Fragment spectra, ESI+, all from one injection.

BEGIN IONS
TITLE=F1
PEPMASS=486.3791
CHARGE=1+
81.0701 27 C6H9+
93.0701 11 C7H9+
95.0857 30 C7H11+
97.1016 10 C7H13+
107.0855 14 C8H11+
109.1013 23 C8H13+
121.1014 23 C9H13+
123.1168 12 C9H15+
133.1015 12 C10H13+
135.1171 20 C10H15+
149.1326 15 C11H17+
341.2831 12 C24H37O+ loss of C3H15NO5
359.2949 52 C24H39O2+ loss of C3H13NO4
369.2788 18 C25H37O2+ loss of C2H15NO4
387.2899 69 C25H39O3+ loss of C2H13NO3
405.3008 100 C25H41O4+ loss of C2H11NO2
419.3147 35 C26H43O4+ loss of CH9NO2
437.3260 16 C26H45O5+ loss of CH7NO
END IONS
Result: Composition C27H52NO6+; not identified further. Retention time: 11.1 min.

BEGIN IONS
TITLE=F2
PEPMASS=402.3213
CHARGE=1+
81.0701 11 C6H9+
83.0857 5 C6H11+
93.0699 5 C7H9+
95.0856 15 C7H11+
107.0856 5 C8H11+
109.1013 9 C8H13+
111.0441 18 C6H7O2+
121.1012 10 C9H13+
135.1169 8 C10H15+
149.1326 5 C11H17+
265.2527 17 C18H33O+ loss of C4H11NO4
275.2370 9 C19H31O+ loss of C3H13NO4
285.2213 5 C20H29O+ loss of C2H15NO4
293.2476 23 C19H33O2+ loss of C3H11NO3
303.2319 29 C20H31O2+ loss of C2H13NO3
321.2426 83 C20H33O3+ loss of C2H11NO2
339.2532 100 C20H35O4+ loss of C2H9NO
353.2685 14 C21H37O4+ loss of CH7NO
END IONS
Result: Composition C22H44NO5+; not identified further. Retention time: 11.2 min.

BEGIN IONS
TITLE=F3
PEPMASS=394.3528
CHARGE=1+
89.0598 78
107.0703 7 C4H11O3+
133.0860 45
151.0966 9 C6H15O4+
177.1122 8
195.1227 100 C8H19O5+ loss of C13H29N
END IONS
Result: C21H48NO5+; most likely C21H44O5 as [M+NH4]+. No structure assigned. Retention time: 11.1 min.
Structure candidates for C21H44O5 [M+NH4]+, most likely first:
- 2-[2-[2-(2-tridecoxyethoxy)ethoxy]ethoxy]ethanol, CCCCCCCCCCCCCOCCOCCOCCOCCO 0.13
- 2-[2-[2-(2-tridecan-7-yloxyethoxy)ethoxy]ethoxy]ethanol, CCCCCCC(CCCCCC)OCCOCCOCCOCCO 0.06
- CCCCCCCCCCCC(C)OCCOCCOCCOCCO (in silico) 0.04
- none of these 0.77

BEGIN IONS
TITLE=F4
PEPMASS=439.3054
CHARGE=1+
81.0701 43 C6H9+
93.0700 28 C7H9+
95.0492 47 C6H7O+
95.0857 42 C7H11+
105.0700 18 C8H9+
107.0856 37 C8H11+
109.0649 20 C7H9O+
109.1013 100 C8H13+
119.0857 19 C9H11+
121.1013 26 C9H13+
133.1014 20 C10H13+
135.1167 23 C10H15+
137.0599 23 C8H9O2+
159.1170 26 C12H15+
161.1327 19 C12H17+
169.0865 35 C9H13O3+
403.3045 28
421.3145 61
END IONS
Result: C25H43O6+; most likely C25H42O6 as [M+H]+. No structure assigned. Retention time: 10.9 min.

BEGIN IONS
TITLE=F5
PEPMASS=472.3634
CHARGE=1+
81.0701 31 C6H9+
93.0701 17 C7H9+
95.0856 41 C7H11+
107.0856 14 C8H11+
109.1013 27 C8H13+
121.1013 29 C9H13+
123.1168 16 C9H15+
133.1015 14 C10H13+
135.1168 23 C10H15+
145.1015 14 C11H13+
149.1327 15 C11H17+
327.2691 22 C23H35O+ loss of C3H15NO5
345.2793 80 C23H37O2+ loss of C3H13NO4
355.2643 26 C24H35O2+ loss of C2H15NO4
373.2742 97 C24H37O3+ loss of C2H13NO3
391.2848 100 C24H39O4+ loss of C2H11NO2
405.2993 52 C25H41O4+ loss of CH9NO2
423.3119 26 C25H43O5+ loss of CH7NO
END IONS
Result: Composition C26H50NO6+; not identified further. Retention time: 11.0 min.

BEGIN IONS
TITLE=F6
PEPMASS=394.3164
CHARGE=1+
85.1014 9 C6H13+
87.0443 4 C4H7O2+
89.0598 26 C4H9O2+
117.0547 100 C5H9O3+
133.0860 8 C6H13O3+
161.0814 3
163.0966 6 C7H15O4+
195.1228 11 C8H19O5+ loss of C12H25NO
223.1178 20 C9H19O6+ loss of C11H25N
243.2317 3
377.3310 5
END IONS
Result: C20H44NO6+; most likely C20H40O6 as [M+NH4]+. No structure assigned. Retention time: 11.1 min.
Structure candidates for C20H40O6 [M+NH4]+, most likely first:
- CCCCCCCCCCCOCCOCCOCCOCC(=O)OC (in silico) 0.12
- none of these 0.88

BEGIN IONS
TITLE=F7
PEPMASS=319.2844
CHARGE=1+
85.1014 17 C6H13+
89.0598 100
107.0704 5 C4H11O3+
133.0860 21
151.0966 36 C6H15O4+ loss of C12H24
END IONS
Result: C18H38O4, seen as [M+H]+. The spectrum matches Triethylene Glycol Monododecyl Ether, CCCCCCCCCCCCOCCOCCOCCO (MSI level 2). Chain, branch and double-bond positions are not determined. Retention time: 11.0 min.

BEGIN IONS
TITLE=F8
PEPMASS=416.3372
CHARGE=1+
81.0701 39 C6H9+
95.0856 54 C7H11+
109.1013 36 C8H13+
121.1013 22 C9H13+
123.1169 22 C9H15+
135.1170 18 C10H15+
137.1326 17 C10H17+
149.1327 17 C11H17+
163.1483 15 C12H19+
279.2323 16
289.2529 29 C20H33O+ loss of C3H13NO4
299.2372 18 C21H31O+ loss of C2H15NO4
307.2635 24 C20H35O2+ loss of C3H11NO3
317.2478 99 C21H33O2+ loss of C2H13NO3
321.2790 40 C21H37O2+ loss of C2H9NO3
335.2584 100 C21H35O3+ loss of C2H11NO2
353.2688 62 C21H37O4+ loss of C2H9NO
367.2847 42 C22H39O4+ loss of CH7NO
END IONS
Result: C23H46NO5+; most likely C23H42O5 as [M+NH4]+. No structure assigned. Retention time: 11.2 min.

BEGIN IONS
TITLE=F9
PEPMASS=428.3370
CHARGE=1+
81.0701 12 C6H9+
93.0699 7 C7H9+
95.0856 15 C7H11+
107.0856 8 C8H11+
109.1013 15 C8H13+
119.0856 8 C9H11+
121.1012 9 C9H13+
133.1012 10 C10H13+
135.1167 9 C10H15+
137.0961 7 C9H13O+
151.1117 8 C10H15O+
315.2683 12 C22H35O+ loss of C2H11NO4
319.2635 9 C21H35O2+ loss of C3H11NO3
333.2787 20 C22H37O2+ loss of C2H9NO3
343.2635 27 C23H35O2+ loss of CH11NO3
361.2741 100 C23H37O3+ loss of CH9NO2
379.2851 28 C23H39O4+ loss of CH7NO
393.3010 9 C24H41O4+ loss of H2O + NH3
END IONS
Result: Composition C24H46NO5+; not identified further. Retention time: 10.9 min.

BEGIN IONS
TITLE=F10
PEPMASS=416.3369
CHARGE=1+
81.0701 74 C6H9+
83.0857 40 C6H11+
93.0699 39 C7H9+
95.0856 97 C7H11+
97.1013 37 C7H13+
107.0856 45 C8H11+
109.1014 82 C8H13+
119.0857 47 C9H11+
121.1012 83 C9H13+
123.1168 66 C9H15+
135.1168 47 C10H15+
147.1171 37 C11H15+
181.1221 39 C11H17O2+
317.2106 42
321.2788 56 C21H37O2+ loss of C2H9NO3
331.2629 69 C22H35O2+ loss of CH11NO3
335.2580 71 C21H35O3+ loss of C2H11NO2
349.2736 100 C22H37O3+ loss of CH9NO2
END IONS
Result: C23H46NO5+; most likely C23H42O5 as [M+NH4]+. No structure assigned. Retention time: 10.9 min.

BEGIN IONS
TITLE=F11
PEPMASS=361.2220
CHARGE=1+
81.0701 5 C6H9+
93.0702 4 C7H9+
95.0856 6 C7H11+
105.0700 3
107.0856 17 C8H11+
109.1011 5 C8H13+
111.0080 5 C5H3O3+
121.1012 4 C9H13+
129.0183 100 C5H5O4+
131.0858 3
133.1011 5 C10H13+
139.0029 4
145.1009 3
157.0135 7 C6H5O5+
159.1172 6 C12H15+
185.0810 42 C9H13O4+ loss of C9H20O3
298.2077 5
329.2118 5
END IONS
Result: Tributyl citrate, CCCCOC(=O)CC(O)(CC(=O)OCCCC)C(=O)OCCCC or a close isomer (C18H32O7, [M+H]+). Retention time: 10.9 min.
Structure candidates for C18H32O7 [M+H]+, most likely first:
- Tributyl citrate, CCCCOC(=O)CC(O)(CC(=O)OCCCC)C(=O)OCCCC 0.28
- tris(2-methylpropyl) 2-hydroxypropane-1,2,3-tricarboxylate, CC(C)COC(=O)CC(O)(CC(=O)OCC(C)C)C(=O)OCC(C)C 0.04
- none of these 0.68

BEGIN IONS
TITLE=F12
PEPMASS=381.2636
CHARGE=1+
81.0701 53 C6H9+
83.0860 29 C6H11+
93.0700 35 C7H9+
95.0856 61 C7H11+
97.1013 31 C7H13+
105.0700 41 C8H9+
107.0856 42 C8H11+
109.1013 100 C8H13+
119.0858 31 C9H11+
121.1012 36 C9H13+
123.1171 36 C9H15+
135.0805 48 C9H11O+
135.1171 47 C10H15+
191.1068 38 C12H15O2+ loss of C10H22O3
247.2058 31 C17H27O+ loss of C5H10O4
304.2349 31
317.2119 74 C20H29O3+ loss of C2H8O2
331.2635 36
END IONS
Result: Composition C22H37O5+; not identified further. Retention time: 11.1 min.

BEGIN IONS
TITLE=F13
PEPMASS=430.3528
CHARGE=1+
81.0702 64 C6H9+
83.0857 32 C6H11+
95.0856 89 C7H11+
97.1013 39 C7H13+
107.0855 30 C8H11+
109.1014 89 C8H13+
121.1012 50 C9H13+
123.1169 51 C9H15+
133.1015 34 C10H13+
135.1168 34 C10H15+
137.1325 29 C10H17+
313.2510 36
331.2632 100 C22H35O2+ loss of C2H13NO3
335.2948 75 C22H39O2+ loss of C2H9NO3
345.2784 54 C23H37O2+ loss of CH11NO3
349.2742 95 C22H37O3+ loss of C2H11NO2
363.2888 70 C23H39O3+ loss of CH9NO2
381.3002 57 C23H41O4+ loss of CH7NO
END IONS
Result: C24H48NO5+; most likely C24H44O5 as [M+NH4]+. No structure assigned. Retention time: 11.1 min.

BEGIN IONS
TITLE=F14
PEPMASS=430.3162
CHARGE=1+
81.0701 16 C6H9+
95.0856 24 C7H11+
107.0856 11 C8H11+
109.1013 17 C8H13+
121.1012 12 C9H13+
123.0804 13 C8H11O+
123.1169 10 C9H15+
133.1012 10 C10H13+
135.1169 10 C10H15+
289.2162 23
303.2322 20 C20H31O2+ loss of C3H13NO4
313.2168 10 C21H29O2+ loss of C2H15NO4
321.2426 19 C20H33O3+ loss of C3H11NO3
331.2270 100 C21H31O3+ loss of C2H13NO3
345.2785 12
349.2377 37 C21H33O4+ loss of C2H11NO2
363.2520 61
381.2617 12
END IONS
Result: C23H44NO6+; most likely C23H40O6 as [M+NH4]+. No structure assigned. Retention time: 10.9 min.

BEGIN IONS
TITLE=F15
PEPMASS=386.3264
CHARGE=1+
81.0701 66 C6H9+
83.0857 24 C6H11+
95.0856 87 C7H11+
97.1013 22 C7H13+
107.0856 23 C8H11+
109.1013 65 C8H13+
121.1012 47 C9H13+
123.1169 39 C9H15+
135.1169 53 C10H15+
137.1327 22 C10H17+
149.1327 41 C11H17+
177.1639 34 C13H21+
273.2578 51 C20H33+ loss of C2H11NO4
291.2324 35 C19H31O2+ loss of C3H13NO2
291.2685 64 C20H35O+ loss of C2H9NO3
305.2115 58
319.2632 72 C21H35O2+ loss of CH9NO2
337.2740 100 C21H37O3+ loss of CH7NO
END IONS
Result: Composition C22H44NO4+; not identified further. Retention time: 11.0 min.

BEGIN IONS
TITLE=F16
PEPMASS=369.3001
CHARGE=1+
81.0702 23 C6H9+
83.0858 12 C6H11+
93.0700 16 C7H9+
95.0857 29 C7H11+
97.1013 11 C7H13+
107.0856 19 C8H11+
109.1013 20 C8H13+
121.1013 25 C9H13+
133.1014 14 C10H13+
135.1169 26 C10H15+
147.1170 14 C11H15+
149.1327 19 C11H17+
277.2530 11 C19H33O+ loss of C3H8O3
287.2371 16 C20H31O+ loss of C2H10O3
305.2477 100 C20H33O2+ loss of C2H8O2
319.2631 21 C21H35O2+ loss of CH6O2
324.3267 15
337.2736 31 C21H37O3+ loss of CH4O
END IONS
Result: C22H41O4+; most likely C22H40O4 as [M+H]+. No structure assigned. Likely class: Fatty Acyls. Retention time: 11.0 min.
Structure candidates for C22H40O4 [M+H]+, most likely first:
- dimethyl (E)-icos-10-enedioate, COC(=O)CCCCCCCCC=CCCCCCCCCC(=O)OC 0.47
- none of these 0.53

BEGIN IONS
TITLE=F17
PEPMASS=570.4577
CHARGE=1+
87.0442 4 C4H7O2+
89.0599 100 C4H9O2+
133.0861 71 C6H13O3+
177.1124 18 C8H17O4+
221.1390 3
283.1759 4 C12H27O7+
327.2017 4
371.2280 31 C16H35O9+ loss of C13H29N
END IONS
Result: C29H64NO9+; most likely C29H60O9 as [M+NH4]+. No structure assigned. Retention time: 11.1 min.
Structure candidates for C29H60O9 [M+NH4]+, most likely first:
- CCCCCCCCCCCC(C)OCCOCCOCCOCCOCCOCCOCCOCCO 0.26
- CCCCCCCCCCCCCOCCOCCOCCOCCOCCOCCOCCOCCO 0.14
- CCCCCCCCCCC(CC)OCCOCCOCCOCCOCCOCCOCCOCCO (in silico) 0.04
- CCCCCCC(CCCCCC)OCCOCCOCCOCCOCCOCCOCCOCCO (in silico) 0.03
- none of these 0.53

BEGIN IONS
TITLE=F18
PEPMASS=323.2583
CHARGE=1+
81.0700 31 C6H9+
83.0859 21 C6H11+
95.0857 44 C7H11+
101.0599 39 C5H9O2+
107.0854 23 C8H11+
109.1014 32 C8H13+
121.1013 25 C9H13+
129.0545 33 C6H9O3+ loss of C14H26
133.1012 23 C10H13+ loss of C10H22O3
135.1170 25 C10H15+ loss of C10H20O3
147.1171 23 C11H15+ loss of C9H20O3
149.1327 19 C11H17+ loss of C9H18O3
245.2271 23 C18H29+ loss of C2H6O3
263.2019 29
291.1961 24
291.2320 100 C19H31O2+ loss of CH4O
305.2484 31 C20H33O2+ loss of H2O
323.2558 21 C20H35O3+ (precursor)
END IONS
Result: Composition C20H35O3+; not identified further. Retention time: 11.1 min.

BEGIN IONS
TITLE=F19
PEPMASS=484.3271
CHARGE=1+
79.0545 29 C6H7+
95.0856 98 C7H11+
107.0856 35 C8H11+
109.0648 30 C7H9O+
109.1013 58 C8H13+
131.0857 29 C10H11+
133.1012 45 C10H13+
137.0962 43 C9H13O+
149.0964 34 C10H13O+
151.0755 35 C9H11O2+
157.0864 52 C8H13O3+
161.1326 29 C12H17+
177.0914 45 C11H13O2+
183.1018 100 C10H15O3+
209.1173 60 C12H17O3+
227.1278 89 C12H19O4+
399.2530 92 C25H35O4+ loss of CH11NO3
417.2629 97 C25H37O5+ loss of CH9NO2
END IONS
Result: C26H46NO7+; most likely C26H42O7 as [M+NH4]+. No structure assigned. Retention time: 11.0 min.

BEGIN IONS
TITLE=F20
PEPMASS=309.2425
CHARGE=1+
79.0545 14 C6H7+
81.0701 23 C6H9+
93.0700 22 C7H9+
95.0493 15 C6H7O+
95.0856 25 C7H11+
97.1013 12 C7H13+
107.0857 23 C8H11+
109.1013 35 C8H13+
121.1013 16 C9H13+ loss of C10H20O3
123.1170 14 C9H15+ loss of C10H18O3
125.0962 14 C8H13O+ loss of C11H20O2
133.1013 16 C10H13+ loss of C9H20O3
135.1170 14 C10H15+ loss of C9H18O3
147.1170 14 C11H15+ loss of C8H18O3
149.1327 17 C11H17+ loss of C8H16O3
151.1120 23 C10H15O+ loss of C9H18O2
161.1327 19 C12H17+ loss of C7H16O3
277.2165 100 C18H29O2+ loss of CH4O
END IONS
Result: Composition C19H33O3+; not identified further. Retention time: 11.0 min.

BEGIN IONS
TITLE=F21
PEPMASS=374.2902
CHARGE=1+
81.0701 13 C6H9+
93.0699 7 C7H9+
95.0856 17 C7H11+
107.0856 7 C8H11+
109.1012 10 C8H13+
111.0441 26 C6H7O2+
121.1012 15 C9H13+
123.1168 7 C9H15+
133.1012 7 C10H13+
135.1168 12 C10H15+
219.2110 6
237.2214 30 C16H29O+ loss of C4H11NO4
247.2058 10 C17H27O+ loss of C3H13NO4
265.2163 31 C17H29O2+ loss of C3H11NO3
275.2007 19 C18H27O2+ loss of C2H13NO3
293.2112 71 C18H29O3+ loss of C2H11NO2
311.2218 100 C18H31O4+ loss of C2H9NO
325.2364 16
END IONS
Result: C20H40NO5+; most likely C20H36O5 as [M+NH4]+. No structure assigned. Retention time: 10.9 min.

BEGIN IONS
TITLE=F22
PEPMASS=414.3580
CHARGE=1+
81.0702 42 C6H9+
83.0856 20 C6H11+
93.0702 18 C7H9+
95.0856 57 C7H11+
97.1012 18 C7H13+
107.0855 23 C8H11+
109.1014 59 C8H13+
121.1013 31 C9H13+
123.1168 35 C9H15+
135.1170 22 C10H15+
149.1329 22 C11H17+
281.2478 24 C18H33O2+ loss of C6H15NO2
301.2892 26 C22H37+ loss of C2H11NO4
319.2998 46 C22H39O+ loss of C2H9NO3
329.2828 18
333.2426 57
347.2949 50 C23H39O2+ loss of CH9NO2
365.3057 100 C23H41O3+ loss of CH7NO
END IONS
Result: C24H48NO4+; most likely C24H44O4 as [M+NH4]+. No structure assigned. Retention time: 11.2 min.

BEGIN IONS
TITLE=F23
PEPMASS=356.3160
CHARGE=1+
81.0701 16 C6H9+
83.0857 17 C6H11+
95.0856 34 C7H11+
97.1013 19 C7H13+
109.1013 40 C8H13+
111.1169 16 C8H15+
121.1013 11 C9H13+
127.1118 50 C8H15O+
133.1012 11 C10H13+
175.1482 47 C13H19+ loss of C8H23NO3
177.1638 21 C13H21+ loss of C8H21NO3
193.1587 29 C13H21O+ loss of C8H21NO2
195.1744 17 C13H23O+ loss of C8H19NO2
211.1693 15 C13H23O2+ loss of C8H19NO
212.2010 100 C13H26NO+ loss of C8H16O2
228.1960 79 C13H26NO2+ loss of C8H16O
306.2511 21
356.3160 22 C21H42NO3+ (precursor)
END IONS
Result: Composition C21H42NO3+; not identified further. Retention time: 11.1 min.

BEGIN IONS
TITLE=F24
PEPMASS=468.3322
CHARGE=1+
81.0702 21 C6H9+
83.0494 19 C5H7O+
89.0598 87
93.0699 16 C7H9+
95.0855 28 C7H11+
107.0856 12 C8H11+
109.1012 21 C8H13+
121.1012 18 C9H13+
125.0602 17 C7H9O2+
133.0860 58
133.1012 16 C10H13+
135.1171 18 C10H15+
143.0704 100 C7H11O3+
147.1167 13 C11H15+
175.1479 16 C13H19+
177.1129 17
283.1749 41
433.2948 79 C26H41O5+ loss of H2O + NH3
END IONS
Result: C26H46NO6+; most likely C26H42O6 as [M+NH4]+. No structure assigned. Retention time: 11.0 min.

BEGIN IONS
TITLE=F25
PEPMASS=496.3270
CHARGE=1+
81.0700 10 C6H9+
83.0493 13 C5H7O+
93.0699 8 C7H9+
95.0856 12 C7H11+
97.0649 10 C6H9O+
107.0856 9 C8H11+
109.1013 9 C8H13+
119.0857 7 C9H11+
121.1012 13 C9H13+
125.0597 14 C7H9O2+
133.1011 8 C10H13+
135.1170 14 C10H15+
143.0704 100 C7H11O3+
147.1170 8 C11H15+
159.1171 8 C12H15+
175.1483 9 C13H19+
433.2949 55 C26H41O5+ loss of CH5NO2
478.3174 7 C27H44NO6+ loss of H2O
END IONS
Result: Composition C27H46NO7+; not identified further. Retention time: 10.9 min.

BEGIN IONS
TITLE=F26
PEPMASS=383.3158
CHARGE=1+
81.0701 53 C6H9+
83.0859 26 C6H11+
93.0700 33 C7H9+
95.0856 53 C7H11+
97.1012 16 C7H13+
107.0856 28 C8H11+
109.1012 51 C8H13+
121.1013 38 C9H13+
123.1170 26 C9H15+
133.1011 21 C10H13+
135.1166 37 C10H15+
147.1165 19 C11H15+
149.1327 29 C11H17+
161.1329 16 C12H17+
163.1482 20 C12H19+
319.2633 100 C21H35O2+ loss of C2H8O2
333.2783 45 C22H37O2+ loss of CH6O2
351.2892 47 C22H39O3+ loss of CH4O
END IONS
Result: C23H43O4+; most likely C23H42O4 as [M+H]+. No structure assigned. Likely class: Fatty Acyls. Retention time: 11.1 min.
Structure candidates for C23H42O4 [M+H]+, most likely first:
- dimethyl henicos-10-enedioate, COC(=O)CCCCCCCCC=CCCCCCCCCCC(=O)OC 0.15
- none of these 0.85

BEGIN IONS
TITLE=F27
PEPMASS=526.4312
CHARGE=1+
89.0599 100
133.0860 80
177.1123 18
239.1490 5 C10H23O6+
283.1755 4 C12H27O7+
327.2016 52 C14H31O8+ loss of C13H29N
END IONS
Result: C27H60NO8+; most likely C27H56O8 as [M+NH4]+. No structure assigned. Likely class: Organooxygen compounds. Retention time: 11.1 min.
Structure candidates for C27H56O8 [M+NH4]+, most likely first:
- CCCCCCCCCCCCCOCCOCCOCCOCCOCCOCCOCCO 0.19
- CCCCCCCCCCCC(C)OCCOCCOCCOCCOCCOCCOCCO (in silico) 0.10
- none of these 0.71

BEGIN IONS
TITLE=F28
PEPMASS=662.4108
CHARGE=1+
83.0857 11 C6H11+
93.0699 7 C7H9+
97.1013 33 C7H13+
107.0855 18 C8H11+
111.0807 15 C7H11O+
117.0548 15 C5H9O3+
125.0962 51 C8H13O+
135.0804 16 C9H11O+
135.1169 9 C10H15+
143.0707 8 C7H11O3+
153.0912 15 C9H13O2+
153.1273 8 C10H17O+
203.1279 32 C10H19O4+
415.2338 18 C21H35O8+
443.2645 100 C23H39O8+
457.2776 7
471.2953 13 C25H43O8+ loss of C8H17NO4
613.3575 18 C32H53O11+ loss of CH7NO
END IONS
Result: C33H60NO12+; most likely C33H56O12 as [M+NH4]+. No structure assigned. Retention time: 10.9 min.
Structure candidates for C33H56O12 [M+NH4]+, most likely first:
- COC(=O)CCCCCCCC(=O)OCC(COC(=O)CCCCCCCC(=O)OC)OC(=O)CCCCCCCC(=O)OC (in silico) 0.17
- none of these 0.83

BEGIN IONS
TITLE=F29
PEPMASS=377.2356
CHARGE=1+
77.0058 6 C2H5OS+
85.1013 10 C6H13+
87.0442 10 C4H7O2+
105.0005 57 C3H5O2S+
119.0162 100 C4H7O2S+
137.0267 6 C4H9O3S+
191.0373 11 C7H11O4S+ loss of C12H26O
END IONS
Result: C19H37O5S+; most likely C19H36O5S as [M+H]+. No structure assigned. Retention time: 10.9 min.

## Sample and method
Acquired on: Q Exactive
Run type: standard
Material: DOM standard
Dataset: Moorea2021 Diel PearlJam Recharge
Tags: Coral reefs, DOM
MassIVE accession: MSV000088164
